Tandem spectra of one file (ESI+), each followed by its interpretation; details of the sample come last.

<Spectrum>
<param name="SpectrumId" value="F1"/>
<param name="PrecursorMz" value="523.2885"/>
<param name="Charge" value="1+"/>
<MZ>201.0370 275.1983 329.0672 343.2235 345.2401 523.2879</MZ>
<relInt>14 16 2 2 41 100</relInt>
<assignment>"C6H10NaO6+" "C16H28NaO2+" "" "" "C20H34NaO3+" "precursor"</assignment>
</Spectrum>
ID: Ion C26H44NaO9+, likely [M+Na]+ of C26H44O9; structure open. Class: Prenol lipids. (p = 0.98). Eluted at 349 s.

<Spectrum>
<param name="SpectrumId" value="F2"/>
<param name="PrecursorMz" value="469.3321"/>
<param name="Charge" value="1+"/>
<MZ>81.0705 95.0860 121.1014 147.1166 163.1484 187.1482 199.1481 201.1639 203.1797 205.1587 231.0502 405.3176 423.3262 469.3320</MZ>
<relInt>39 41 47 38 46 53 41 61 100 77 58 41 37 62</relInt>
<assignment>"C6H9+" "C7H11+" "C9H13+" "C11H15+" "C12H19+" "C14H19+" "C15H19+" "C15H21+" "C15H23+" "C14H21O+" "" "" "C29H43O2+ loss of CH2O2" "precursor"</assignment>
</Spectrum>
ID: Ion C30H45O4+; neutral C30H44O4, RDBE 9; structure open. Eluted at 349 s.

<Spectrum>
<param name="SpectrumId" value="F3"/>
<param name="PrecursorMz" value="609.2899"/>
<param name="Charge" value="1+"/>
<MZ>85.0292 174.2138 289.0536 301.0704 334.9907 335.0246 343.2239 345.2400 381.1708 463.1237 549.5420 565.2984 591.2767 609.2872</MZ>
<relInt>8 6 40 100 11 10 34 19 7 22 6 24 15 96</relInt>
<assignment>"C4H5O2+" "" "C9H14NaO9+" "C16H13O6+" "" "C11H11O12+" "C20H32NaO3+" "C20H34NaO3+" "" "" "" "C28H46NaO10+ loss of CO2" "C29H44NaO11+ loss of H2O" "precursor"</assignment>
</Spectrum>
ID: Ion C29H46NaO12+, likely [M+Na]+ of C29H46O12; structure open. (p = 0.94). Eluted at 348 s.

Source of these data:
Organism: Pycnanthemum virginianum
Mass spectrometer: Orbitrap Fusion
Sample: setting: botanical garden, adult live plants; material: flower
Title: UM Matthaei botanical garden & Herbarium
Keywords: Plant peptides
